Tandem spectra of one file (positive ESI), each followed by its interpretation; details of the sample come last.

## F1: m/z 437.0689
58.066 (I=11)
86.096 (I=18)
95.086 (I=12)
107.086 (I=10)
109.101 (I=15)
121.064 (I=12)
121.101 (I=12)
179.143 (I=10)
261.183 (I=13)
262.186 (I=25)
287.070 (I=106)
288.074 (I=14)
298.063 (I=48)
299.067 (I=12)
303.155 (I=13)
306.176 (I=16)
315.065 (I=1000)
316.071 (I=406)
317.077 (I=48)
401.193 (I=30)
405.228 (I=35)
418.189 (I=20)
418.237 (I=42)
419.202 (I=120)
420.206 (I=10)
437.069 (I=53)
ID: No annotation. RT 4.1 min.

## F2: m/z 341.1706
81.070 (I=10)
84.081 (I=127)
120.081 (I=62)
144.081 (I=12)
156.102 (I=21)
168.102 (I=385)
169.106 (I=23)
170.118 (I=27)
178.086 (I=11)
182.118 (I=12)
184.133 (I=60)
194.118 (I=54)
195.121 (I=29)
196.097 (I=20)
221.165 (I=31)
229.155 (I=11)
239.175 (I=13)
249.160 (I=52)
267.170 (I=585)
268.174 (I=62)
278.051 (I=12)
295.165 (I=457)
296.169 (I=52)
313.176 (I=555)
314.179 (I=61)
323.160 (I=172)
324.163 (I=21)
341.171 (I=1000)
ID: Likely formula C16H24N2O6 ([M+H]+, ion C16H25N2O6+). RT 4.1 min.
Peaks: 84.081 = C5H10N+; 120.081 = C8H10N+; 168.102 = C9H14NO2+ loss of C7H11NO4; 170.118 = C9H16NO2+ loss of C7H9NO4; 184.133 = C10H18NO2+ loss of C6H7NO4; 194.118 = C11H16NO2+ loss of C5H9NO4; 221.165 = C13H21N2O+ loss of C3H4O5; 249.160 = C14H21N2O2+ loss of C2H4O4; 267.170 = C14H23N2O3+ loss of C2H2O3; 295.165 = C15H23N2O4+ loss of CH2O2; 313.176 = C15H25N2O5+ loss of CO; 323.160 = C16H23N2O5+ loss of H2O; 341.171 = C16H25N2O6+ (precursor)

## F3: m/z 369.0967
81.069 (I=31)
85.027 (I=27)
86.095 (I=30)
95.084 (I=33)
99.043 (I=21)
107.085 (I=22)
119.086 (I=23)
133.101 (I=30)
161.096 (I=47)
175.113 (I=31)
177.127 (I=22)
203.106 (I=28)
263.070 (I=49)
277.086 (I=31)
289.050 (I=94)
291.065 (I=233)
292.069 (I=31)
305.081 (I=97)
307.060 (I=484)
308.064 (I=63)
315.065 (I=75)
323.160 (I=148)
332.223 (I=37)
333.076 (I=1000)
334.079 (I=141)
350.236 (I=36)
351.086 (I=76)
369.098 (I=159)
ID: Likely formula C20H16O7 ([M+H]+, ion C20H17O7+). RT 4.2 min.
Peaks: 263.070 = C17H11O3+ loss of C3H6O4; 291.065 = C18H11O4+ loss of C2H6O3; 305.081 = C19H13O4+ loss of CH2O2 + H2O; 307.060 = C18H11O5+ loss of C2H6O2; 315.065 = C20H11O4+ loss of 3 H2O; 333.076 = C20H13O5+ loss of 2 H2O; 351.086 = C20H15O6+ loss of H2O; 369.098 = C20H17O7+ (precursor)
Ranked candidates for C20H16O7 [M+H]+: CC(=O)C1(O)Cc2c(O)c3c(c(O)c2C(O)C1)C(=O)c1ccccc1C3=O, p=31%; COc1cccc2c1C(=O)C1=C(C2=O)c2c(O)cc(CO)cc2C(O)C1O, p=8%; 6-epi-stemphytriol, O=C1CC(O)C2c3c(ccc(O)c31)-c1ccc(O)c3c1C2(O)C(O)CC3=O, p=4%; something else, p=57%

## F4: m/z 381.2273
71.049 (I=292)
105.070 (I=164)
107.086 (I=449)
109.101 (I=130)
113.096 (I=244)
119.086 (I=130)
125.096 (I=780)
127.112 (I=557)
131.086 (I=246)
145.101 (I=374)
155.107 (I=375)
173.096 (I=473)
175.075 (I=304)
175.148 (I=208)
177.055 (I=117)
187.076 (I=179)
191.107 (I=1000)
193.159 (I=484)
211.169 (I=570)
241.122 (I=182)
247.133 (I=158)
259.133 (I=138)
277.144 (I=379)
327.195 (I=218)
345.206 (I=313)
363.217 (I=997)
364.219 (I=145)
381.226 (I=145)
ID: Composition C21H33O6+; not identified further. RT 4.2 min.
Peaks: 71.049 = C4H7O+; 105.070 = C8H9+; 107.086 = C8H11+; 109.101 = C8H13+; 113.096 = C7H13O+; 119.086 = C9H11+; 125.096 = C8H13O+; 127.112 = C8H15O+; 131.086 = C10H11+; 145.101 = C11H13+; 155.107 = C9H15O2+; 173.096 = C12H13O+; 175.075 = C11H11O2+; 175.148 = C13H19+; 177.055 = C10H9O3+; 187.076 = C12H11O2+ loss of C9H22O4; 191.107 = C12H15O2+ loss of C9H18O4; 193.159 = C13H21O+ loss of C8H12O5; 211.169 = C13H23O2+ loss of C8H10O4; 247.133 = C15H19O3+ loss of C6H14O3; 277.144 = C16H21O4+ loss of C5H12O2; 327.195 = C21H27O3+ loss of 3 H2O; 345.206 = C21H29O4+ loss of 2 H2O; 363.217 = C21H31O5+ loss of H2O; 381.226 = C21H33O6+ (precursor)

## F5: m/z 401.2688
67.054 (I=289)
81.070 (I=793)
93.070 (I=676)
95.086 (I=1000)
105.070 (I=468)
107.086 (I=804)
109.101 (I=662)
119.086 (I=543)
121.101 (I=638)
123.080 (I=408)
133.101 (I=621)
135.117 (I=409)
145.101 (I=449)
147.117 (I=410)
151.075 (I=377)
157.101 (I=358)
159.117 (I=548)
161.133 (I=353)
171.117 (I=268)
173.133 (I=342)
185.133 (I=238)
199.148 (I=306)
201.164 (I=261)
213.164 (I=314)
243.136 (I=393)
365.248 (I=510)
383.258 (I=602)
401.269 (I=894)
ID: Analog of terpestacin (CC1=CCC2(C)C(=O)C(=O)C(=C(C)CO)C2CCC(C)C(O)CCC(C)=CCC1); mass difference -2.0157, -H2. Likely C25H36O4, observed as [M+H]+. Likely change: two fewer hydrogens (one more ring or double bond). The scaffold is a hypothesis. RT 4.2 min.
Peaks: 81.070 = C6H9+; 93.070 = C7H9+; 95.086 = C7H11+; 105.070 = C8H9+; 107.086 = C8H11+; 109.101 = C8H13+; 119.086 = C9H11+; 123.080 = C8H11O+; 133.101 = C10H13+; 135.117 = C10H15+; 145.101 = C11H13+; 147.117 = C11H15+; 151.075 = C9H11O2+; 157.101 = C12H13+; 159.117 = C12H15+; 161.133 = C12H17+; 171.117 = C13H15+; 173.133 = C13H17+; 185.133 = C14H17+; 199.148 = C15H19+; 365.248 = C25H33O2+ loss of 2 H2O; 383.258 = C25H35O3+ loss of H2O; 401.269 = C25H37O4+ (precursor)

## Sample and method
Sample origin: Alternaria
MS platform: Q Exactive
Run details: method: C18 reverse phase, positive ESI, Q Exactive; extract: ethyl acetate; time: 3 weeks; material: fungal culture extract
Project: Chemical and Genetic Fungal Diversity
